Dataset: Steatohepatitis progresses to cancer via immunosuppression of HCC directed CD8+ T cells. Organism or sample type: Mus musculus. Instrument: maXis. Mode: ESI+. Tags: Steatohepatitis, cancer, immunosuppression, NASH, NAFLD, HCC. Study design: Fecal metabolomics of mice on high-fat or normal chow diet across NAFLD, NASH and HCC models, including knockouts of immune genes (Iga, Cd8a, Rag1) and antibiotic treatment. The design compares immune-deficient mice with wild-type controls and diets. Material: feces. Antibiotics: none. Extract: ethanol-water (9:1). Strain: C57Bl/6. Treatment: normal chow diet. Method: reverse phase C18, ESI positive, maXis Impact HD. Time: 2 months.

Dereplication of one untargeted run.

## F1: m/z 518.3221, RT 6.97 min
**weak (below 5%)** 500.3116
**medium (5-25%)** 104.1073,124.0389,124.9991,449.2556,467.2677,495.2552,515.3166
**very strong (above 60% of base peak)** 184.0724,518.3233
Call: LPC 18:3, C26H48NO7P, [M+H]+; lysophosphatidylcholine by its class-specific fragments.
Annotated peaks: 104.1073 C5H14NO+; 124.0389 C6H6NO2+; 124.9991 C2H6O4P+; 184.0724 C5H15NO4P+; 500.3116 C26H47NO6P+; 518.3233 C26H49NO7P+ precursor

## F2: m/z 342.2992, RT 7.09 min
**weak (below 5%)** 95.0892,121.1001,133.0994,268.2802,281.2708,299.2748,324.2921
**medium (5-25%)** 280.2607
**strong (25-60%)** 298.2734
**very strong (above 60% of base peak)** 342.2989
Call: Likely formula C20H39NO3 ([M+H]+, ion C20H40NO3+).
Chance of each structure for C20H39NO3 [M+H]+: CCCCCCC=CCCCC(CCC(C(=O)O)C(C)O)CNC 21%; 4-(2-aminoethyl)-2-(1-hydroxyethyl)hexadec-9-enoic acid, CCCCCCC=CCCCCC(CCN)CC(C(=O)O)C(C)O 11%; not listed 68%
Annotated peaks: 121.1001 C9H13+; 133.0994 C10H13+; 280.2607 C18H34NO+; 298.2734 C18H36NO2+; 342.2989 C20H40NO3+ precursor

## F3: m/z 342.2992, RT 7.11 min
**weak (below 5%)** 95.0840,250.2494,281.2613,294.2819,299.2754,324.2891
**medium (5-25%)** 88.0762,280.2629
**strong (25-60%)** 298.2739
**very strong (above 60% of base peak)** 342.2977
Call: Likely formula C20H39NO3 ([M+H]+, ion C20H40NO3+).
Chance of each structure for C20H39NO3 [M+H]+: 4-(2-aminoethyl)-2-(1-hydroxyethyl)hexadec-9-enoic acid, CCCCCCC=CCCCCC(CCN)CC(C(=O)O)C(C)O 7%; CCCCCCC=CCCCC(CCC(C(=O)O)C(C)O)CNC 5%; not listed 88%
Annotated peaks: 88.0762 C4H10NO+; 95.0840 C7H11+; 250.2494 C17H32N+; 280.2629 C18H34NO+; 298.2739 C18H36NO2+; 324.2891 C20H38NO2+; 342.2977 C20H40NO3+ precursor

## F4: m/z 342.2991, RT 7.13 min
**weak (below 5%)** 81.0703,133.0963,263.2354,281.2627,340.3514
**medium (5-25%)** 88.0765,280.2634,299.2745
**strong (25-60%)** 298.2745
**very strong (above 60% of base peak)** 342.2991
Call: Likely formula C20H39NO3 ([M+H]+, ion C20H40NO3+).
Chance of each structure for C20H39NO3 [M+H]+: 4-(2-aminoethyl)-2-(1-hydroxyethyl)hexadec-9-enoic acid, CCCCCCC=CCCCCC(CCN)CC(C(=O)O)C(C)O 7%; CCCCCCC=CCCCC(CCC(C(=O)O)C(C)O)CNC 5%; not listed 88%
Annotated peaks: 81.0703 C6H9+; 88.0765 C4H10NO+; 263.2354 C18H31O+; 280.2634 C18H34NO+; 298.2745 C18H36NO2+; 342.2991 C20H40NO3+ precursor

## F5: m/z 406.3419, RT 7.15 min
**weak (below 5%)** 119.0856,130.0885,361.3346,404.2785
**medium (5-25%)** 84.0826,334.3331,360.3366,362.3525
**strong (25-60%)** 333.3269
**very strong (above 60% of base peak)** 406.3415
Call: Likely formula C24H43N3O2 ([M+H]+, ion C24H44N3O2+). Likely class: Carboxylic acids and derivatives.
Annotated peaks: 119.0856 C9H11+; 333.3269 C22H41N2+; 360.3366 C23H42N3+; 362.3525 C23H44N3+; 406.3415 C24H44N3O2+ precursor

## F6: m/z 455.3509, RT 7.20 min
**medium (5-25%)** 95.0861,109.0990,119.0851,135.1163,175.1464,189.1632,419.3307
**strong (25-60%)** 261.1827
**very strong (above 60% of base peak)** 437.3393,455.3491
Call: Level 4: C30H47O3+.
Annotated peaks: 95.0861 C7H11+; 109.0990 C8H13+; 119.0851 C9H11+; 135.1163 C10H15+; 175.1464 C13H19+; 189.1632 C14H21+; 261.1827 C17H25O2+; 419.3307 C30H43O+; 437.3393 C30H45O2+; 455.3491 C30H47O3+ precursor

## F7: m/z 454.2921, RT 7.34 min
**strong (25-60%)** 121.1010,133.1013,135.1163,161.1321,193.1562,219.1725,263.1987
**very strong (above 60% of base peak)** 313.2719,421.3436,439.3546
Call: [M+H]+ of LPE 16:0, C21H44NO7P (rule-based lipid annotation).
Annotated peaks: 121.1010 C9H13+; 133.1013 C10H13+; 135.1163 C10H15+; 161.1321 C12H17+; 193.1562 C13H21O+; 219.1725 C15H23O+; 313.2719 C19H37O3+

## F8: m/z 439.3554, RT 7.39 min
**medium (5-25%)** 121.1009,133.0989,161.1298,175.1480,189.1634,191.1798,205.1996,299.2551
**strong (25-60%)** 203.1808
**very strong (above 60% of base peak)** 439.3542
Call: Ion formula C30H47O2+; adduct and structure open. Likely class: Prenol lipids.
Annotated peaks: 121.1009 C9H13+; 133.0989 C10H13+; 175.1480 C13H19+; 189.1634 C14H21+; 191.1798 C14H23+; 203.1808 C15H23+; 439.3542 C30H47O2+ precursor

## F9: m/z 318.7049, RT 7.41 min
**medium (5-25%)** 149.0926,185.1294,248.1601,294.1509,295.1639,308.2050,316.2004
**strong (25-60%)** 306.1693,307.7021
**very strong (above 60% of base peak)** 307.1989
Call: Unassigned.

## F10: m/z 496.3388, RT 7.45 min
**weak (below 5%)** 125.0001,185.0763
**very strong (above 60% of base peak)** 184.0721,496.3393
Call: Ion formula C24H51NO7P+; adduct and structure open. Likely class: Glycerophospholipids.
Annotated peaks: 125.0001 C2H6O4P+; 184.0721 C5H15NO4P+; 496.3393 C24H51NO7P+ precursor

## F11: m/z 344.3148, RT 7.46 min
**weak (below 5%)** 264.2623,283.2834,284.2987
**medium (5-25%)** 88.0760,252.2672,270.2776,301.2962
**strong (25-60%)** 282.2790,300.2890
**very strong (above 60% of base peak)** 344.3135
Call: Likely formula C20H41NO3 ([M+H]+, ion C20H42NO3+).
Chance of each structure for C20H41NO3 [M+H]+: 4-(hydroxymethyl)-2-methyl-6-tetradecyl-1,3-oxazinan-5-ol, CCCCCCCCCCCCCCC1OC(C)NC(CO)C1O 10%; not listed 90%
Annotated peaks: 88.0760 C4H10NO+; 252.2672 C17H34N+; 270.2776 C17H36NO+; 282.2790 C18H36NO+; 300.2890 C18H38NO2+; 344.3135 C20H42NO3+ precursor

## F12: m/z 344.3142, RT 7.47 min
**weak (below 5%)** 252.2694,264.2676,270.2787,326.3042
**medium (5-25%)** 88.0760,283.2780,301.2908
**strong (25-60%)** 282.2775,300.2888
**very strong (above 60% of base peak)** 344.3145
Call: Likely formula C20H41NO3 ([M+H]+, ion C20H42NO3+).
Chance of each structure for C20H41NO3 [M+H]+: 4-(hydroxymethyl)-2-methyl-6-tetradecyl-1,3-oxazinan-5-ol, CCCCCCCCCCCCCCC1OC(C)NC(CO)C1O 10%; not listed 90%
Annotated peaks: 88.0760 C4H10NO+; 252.2694 C17H34N+; 264.2676 C18H34N+; 270.2787 C17H36NO+; 282.2775 C18H36NO+; 300.2888 C18H38NO2+; 326.3042 C20H40NO2+; 344.3145 C20H42NO3+ precursor

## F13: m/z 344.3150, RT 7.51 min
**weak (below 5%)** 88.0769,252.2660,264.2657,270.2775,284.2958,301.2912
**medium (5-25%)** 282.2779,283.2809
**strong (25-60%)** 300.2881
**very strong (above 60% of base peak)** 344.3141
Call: Likely formula C20H41NO3 ([M+H]+, ion C20H42NO3+).
Chance of each structure for C20H41NO3 [M+H]+: 4-(hydroxymethyl)-2-methyl-6-tetradecyl-1,3-oxazinan-5-ol, CCCCCCCCCCCCCCC1OC(C)NC(CO)C1O 10%; not listed 90%
Annotated peaks: 88.0769 C4H10NO+; 252.2660 C17H34N+; 264.2657 C18H34N+; 270.2775 C17H36NO+; 282.2779 C18H36NO+; 284.2958 C18H38NO+; 300.2881 C18H38NO2+; 344.3141 C20H42NO3+ precursor

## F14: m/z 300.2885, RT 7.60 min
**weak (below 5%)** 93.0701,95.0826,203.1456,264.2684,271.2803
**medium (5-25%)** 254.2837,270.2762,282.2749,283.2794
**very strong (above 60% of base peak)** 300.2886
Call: Ion formula C18H38NO2+; adduct and structure open.
Annotated peaks: 93.0701 C7H9+; 254.2837 C17H36N+; 264.2684 C18H34N+; 270.2762 C17H36NO+; 282.2749 C18H36NO+; 300.2886 C18H38NO2+ precursor

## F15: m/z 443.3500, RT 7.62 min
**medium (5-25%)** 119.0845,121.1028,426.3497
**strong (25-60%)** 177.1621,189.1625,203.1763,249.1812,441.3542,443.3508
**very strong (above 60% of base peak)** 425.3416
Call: Ion formula C29H47O3+; adduct and structure open.
Annotated peaks: 119.0845 C9H11+; 177.1621 C13H21+; 189.1625 C14H21+; 203.1763 C15H23+; 249.1812 C16H25O2+; 425.3416 C29H45O2+; 443.3508 C29H47O3+ precursor

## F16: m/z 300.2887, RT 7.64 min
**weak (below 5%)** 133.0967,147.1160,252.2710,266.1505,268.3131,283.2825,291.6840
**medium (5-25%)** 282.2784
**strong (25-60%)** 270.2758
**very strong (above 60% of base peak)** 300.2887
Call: Ion formula C18H38NO2+; adduct and structure open.
Annotated peaks: 147.1160 C11H15+; 270.2758 C17H36NO+; 282.2784 C18H36NO+; 300.2887 C18H38NO2+ precursor

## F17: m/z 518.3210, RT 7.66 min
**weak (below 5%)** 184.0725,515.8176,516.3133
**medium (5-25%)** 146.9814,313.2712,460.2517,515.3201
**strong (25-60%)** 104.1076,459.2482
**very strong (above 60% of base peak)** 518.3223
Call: [M+Na]+ of C24H50NO7P. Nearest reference: LPC 16:0; the fit is partial.
Annotated peaks: 104.1076 C5H14NO+; 146.9814 C2H5NaO4P+; 313.2712 C19H37O3+; 459.2482 C21H41NaO7P+; 518.3223 C24H50NNaO7P+ precursor

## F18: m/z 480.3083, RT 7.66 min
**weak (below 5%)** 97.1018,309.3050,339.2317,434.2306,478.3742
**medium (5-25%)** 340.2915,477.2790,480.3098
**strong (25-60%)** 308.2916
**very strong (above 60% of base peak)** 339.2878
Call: LPE 18:1, C23H46NO7P, [M+H]+; lysophosphatidylethanolamine by its class-specific fragments.
Annotated peaks: 97.1018 C7H13+; 308.2916 C20H38NO+; 339.2317 C16H36O5P+; 339.2878 C21H39O3+; 480.3098 C23H47NO7P+ precursor

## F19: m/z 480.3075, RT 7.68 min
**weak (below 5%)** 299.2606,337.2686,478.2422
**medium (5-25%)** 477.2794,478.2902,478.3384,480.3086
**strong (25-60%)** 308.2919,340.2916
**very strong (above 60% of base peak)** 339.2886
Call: Level 3: LPE 18:1 | C23H46NO7P | [M+H]+. The chain is known only by its carbons and double bonds.
Annotated peaks: 308.2919 C20H38NO+; 337.2686 C21H37O3+; 339.2886 C21H39O3+; 480.3086 C23H47NO7P+ precursor

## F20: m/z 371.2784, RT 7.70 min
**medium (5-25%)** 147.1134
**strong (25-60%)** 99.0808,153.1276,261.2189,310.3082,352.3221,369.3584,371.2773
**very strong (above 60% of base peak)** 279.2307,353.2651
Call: Ion formula C21H39O5+; adduct and structure open.
Annotated peaks: 99.0808 C6H11O+; 153.1276 C10H17O+; 261.2189 C18H29O+; 279.2307 C18H31O2+; 353.2651 C21H37O4+; 371.2773 C21H39O5+ precursor

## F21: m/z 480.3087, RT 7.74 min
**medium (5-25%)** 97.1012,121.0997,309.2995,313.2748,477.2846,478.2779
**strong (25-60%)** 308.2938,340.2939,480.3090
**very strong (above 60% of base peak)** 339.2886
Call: Lipid: LPE 18:1 (C23H46NO7P, [M+H]+).
Annotated peaks: 97.1012 C7H13+; 121.0997 C9H13+; 308.2938 C20H38NO+; 339.2886 C21H39O3+; 480.3090 C23H47NO7P+ precursor

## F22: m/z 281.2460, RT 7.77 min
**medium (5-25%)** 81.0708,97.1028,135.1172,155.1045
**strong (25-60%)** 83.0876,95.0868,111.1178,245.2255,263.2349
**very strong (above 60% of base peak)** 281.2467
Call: Ion formula C18H33O2+; adduct and structure open.
Annotated peaks: 81.0708 C6H9+; 95.0868 C7H11+; 111.1178 C8H15+; 135.1172 C10H15+; 155.1045 C9H15O2+; 245.2255 C18H29+; 263.2349 C18H31O+; 281.2467 C18H33O2+ precursor

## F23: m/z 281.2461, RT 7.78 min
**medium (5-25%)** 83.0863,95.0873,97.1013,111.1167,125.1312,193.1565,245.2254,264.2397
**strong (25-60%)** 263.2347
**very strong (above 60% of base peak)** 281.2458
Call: Ion formula C18H33O2+; adduct and structure open. Likely class: Fatty Acyls.
Annotated peaks: 83.0863 C6H11+; 97.1013 C7H13+; 111.1167 C8H15+; 125.1312 C9H17+; 193.1565 C13H21O+; 245.2254 C18H29+; 263.2347 C18H31O+; 281.2458 C18H33O2+ precursor

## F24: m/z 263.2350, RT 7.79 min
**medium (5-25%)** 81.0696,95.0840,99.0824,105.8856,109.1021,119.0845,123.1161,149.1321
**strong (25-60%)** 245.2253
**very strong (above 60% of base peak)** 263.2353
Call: Ion formula C18H31O+; adduct and structure open.
Annotated peaks: 81.0696 C6H9+; 95.0840 C7H11+; 109.1021 C8H13+; 119.0845 C9H11+; 123.1161 C9H15+; 149.1321 C11H17+; 245.2253 C18H29+; 263.2353 C18H31O+ precursor

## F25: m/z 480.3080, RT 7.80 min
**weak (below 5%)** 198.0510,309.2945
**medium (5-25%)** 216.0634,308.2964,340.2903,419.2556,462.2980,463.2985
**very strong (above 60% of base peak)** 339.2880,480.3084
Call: LPE 18:1, C23H46NO7P, [M+H]+; lysophosphatidylethanolamine by its class-specific fragments. The chain is known only by its carbons and double bonds.
Annotated peaks: 308.2964 C20H38NO+; 339.2880 C21H39O3+; 419.2556 C21H40O6P+; 462.2980 C23H45NO6P+; 480.3084 C23H47NO7P+ precursor

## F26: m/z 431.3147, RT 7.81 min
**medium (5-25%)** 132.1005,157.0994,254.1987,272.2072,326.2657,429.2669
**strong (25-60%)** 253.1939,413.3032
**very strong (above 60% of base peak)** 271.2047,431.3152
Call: Likely formula C27H42O4 ([M+H]+, ion C27H43O4+). Likely class: Steroids and steroid derivatives.
Annotated peaks: 157.0994 C12H13+; 253.1939 C19H25+; 271.2047 C19H27O+; 413.3032 C27H41O3+; 431.3152 C27H43O4+ precursor

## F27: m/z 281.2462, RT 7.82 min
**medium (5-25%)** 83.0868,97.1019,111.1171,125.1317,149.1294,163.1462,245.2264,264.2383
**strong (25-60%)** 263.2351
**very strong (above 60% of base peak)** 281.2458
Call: Ion formula C18H33O2+; adduct and structure open. Likely class: Fatty Acyls.
Annotated peaks: 83.0868 C6H11+; 97.1019 C7H13+; 111.1171 C8H15+; 125.1317 C9H17+; 163.1462 C12H19+; 245.2264 C18H29+; 263.2351 C18H31O+; 281.2458 C18H33O2+ precursor

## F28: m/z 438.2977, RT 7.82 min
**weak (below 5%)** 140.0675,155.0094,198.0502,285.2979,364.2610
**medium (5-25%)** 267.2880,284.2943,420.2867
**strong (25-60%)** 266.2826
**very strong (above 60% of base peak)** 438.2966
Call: Tentative: LPE O-16:1 (C21H44NO6P, [M+H]+). Class: ether lysophosphatidylethanolamine.
Annotated peaks: 155.0094 C3H8O5P+; 198.0502 C5H13NO5P+; 266.2826 C18H36N+; 284.2943 C18H38NO+; 364.2610 C18H39NO4P+; 420.2867 C21H43NO5P+; 438.2966 C21H45NO6P+ precursor

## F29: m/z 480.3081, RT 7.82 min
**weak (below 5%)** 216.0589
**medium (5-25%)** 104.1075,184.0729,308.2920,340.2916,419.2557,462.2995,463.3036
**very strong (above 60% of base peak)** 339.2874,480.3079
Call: Ion formula C23H47NO7P+; adduct and structure open. Likely class: Glycerophospholipids.
Annotated peaks: 104.1075 C5H14NO+; 308.2920 C20H38NO+; 339.2874 C21H39O3+; 419.2557 C21H40O6P+; 462.2995 C23H45NO6P+; 480.3079 C23H47NO7P+ precursor

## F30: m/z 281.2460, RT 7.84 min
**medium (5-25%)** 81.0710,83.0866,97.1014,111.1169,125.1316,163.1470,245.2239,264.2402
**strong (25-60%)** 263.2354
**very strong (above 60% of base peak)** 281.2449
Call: Ion formula C18H33O2+; adduct and structure open.
Annotated peaks: 81.0710 C6H9+; 83.0866 C6H11+; 97.1014 C7H13+; 111.1169 C8H15+; 125.1316 C9H17+; 163.1470 C12H19+; 245.2239 C18H29+; 263.2354 C18H31O+; 281.2449 C18H33O2+ precursor

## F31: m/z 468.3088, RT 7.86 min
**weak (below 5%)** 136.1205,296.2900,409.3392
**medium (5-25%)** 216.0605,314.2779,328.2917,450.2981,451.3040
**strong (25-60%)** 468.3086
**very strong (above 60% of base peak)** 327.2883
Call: LPE 17:0, C22H46NO7P, [M+H]+; lysophosphatidylethanolamine by its class-specific fragments.
Annotated peaks: 216.0605 C5H15NO6P+; 296.2900 C19H38NO+; 327.2883 C20H39O3+; 450.2981 C22H45NO6P+; 468.3086 C22H47NO7P+ precursor

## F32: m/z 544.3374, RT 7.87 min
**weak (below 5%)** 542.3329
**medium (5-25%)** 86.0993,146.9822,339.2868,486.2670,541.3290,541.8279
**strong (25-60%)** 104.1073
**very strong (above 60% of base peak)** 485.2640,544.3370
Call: Tentative: LPC 18:1 (C26H52NO7P, [M+Na]+).
Annotated peaks: 104.1073 C5H14NO+; 485.2640 C23H43NaO7P+; 544.3370 C26H52NNaO7P+ precursor

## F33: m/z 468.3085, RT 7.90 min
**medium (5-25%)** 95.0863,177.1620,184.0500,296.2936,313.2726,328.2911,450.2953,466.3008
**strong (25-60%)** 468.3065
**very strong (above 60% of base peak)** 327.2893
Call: Level 3: LPE 17:0 | C22H46NO7P | [M+H]+.
Annotated peaks: 95.0863 C7H11+; 177.1620 C13H21+; 296.2936 C19H38NO+; 313.2726 C19H37O3+; 327.2893 C20H39O3+; 450.2953 C22H45NO6P+; 468.3065 C22H47NO7P+ precursor

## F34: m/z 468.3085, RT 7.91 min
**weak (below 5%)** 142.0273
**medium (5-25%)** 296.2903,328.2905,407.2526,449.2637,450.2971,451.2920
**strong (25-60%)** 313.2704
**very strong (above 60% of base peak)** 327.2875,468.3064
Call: Lipid: LPE 17:0 (C22H46NO7P, [M+H]+). Branching and the place of the chain on the backbone are not determined.
Annotated peaks: 296.2903 C19H38NO+; 313.2704 C19H37O3+; 327.2875 C20H39O3+; 407.2526 C20H40O6P+; 450.2971 C22H45NO6P+; 468.3064 C22H47NO7P+ precursor

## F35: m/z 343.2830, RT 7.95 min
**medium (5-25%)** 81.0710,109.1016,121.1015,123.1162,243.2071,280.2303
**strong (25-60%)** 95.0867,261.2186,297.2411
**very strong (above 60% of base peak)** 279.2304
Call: Ion formula C20H39O4+; adduct and structure open.
Annotated peaks: 81.0710 C6H9+; 95.0867 C7H11+; 109.1016 C8H13+; 121.1015 C9H13+; 123.1162 C9H15+; 243.2071 C18H27+; 261.2186 C18H29O+; 279.2304 C18H31O2+; 297.2411 C18H33O3+

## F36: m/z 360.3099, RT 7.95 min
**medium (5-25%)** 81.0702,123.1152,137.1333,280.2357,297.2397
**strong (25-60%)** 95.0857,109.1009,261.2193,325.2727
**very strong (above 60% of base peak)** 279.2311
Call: Likely formula C20H38O4 ([M+NH4]+, ion C20H42NO4+). Likely class: Fatty Acyls.
Annotated peaks: 81.0702 C6H9+; 95.0857 C7H11+; 109.1009 C8H13+; 123.1152 C9H15+; 137.1333 C10H17+; 261.2193 C18H29O+; 279.2311 C18H31O2+; 297.2397 C18H33O3+; 325.2727 C20H37O3+

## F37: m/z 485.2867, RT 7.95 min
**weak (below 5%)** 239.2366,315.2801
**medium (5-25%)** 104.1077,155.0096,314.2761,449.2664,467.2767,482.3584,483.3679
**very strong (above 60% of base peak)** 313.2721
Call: C22H45O9P, [M+H]+: LPG 16:0 or an isomer (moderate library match). Compound class: lysophosphatidylglycerol.
Annotated peaks: 155.0096 C3H8O5P+; 239.2366 C16H31O+; 313.2721 C19H37O3+; 449.2664 C22H42O7P+

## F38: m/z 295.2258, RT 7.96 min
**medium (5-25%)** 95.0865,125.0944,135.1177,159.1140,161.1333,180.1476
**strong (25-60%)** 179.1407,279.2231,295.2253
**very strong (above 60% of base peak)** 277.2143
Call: Ion formula C18H31O3+; adduct and structure open.
Annotated peaks: 95.0865 C7H11+; 125.0944 C8H13O+; 135.1177 C10H15+; 161.1333 C12H17+; 179.1407 C12H19O+; 277.2143 C18H29O2+; 295.2253 C18H31O3+ precursor
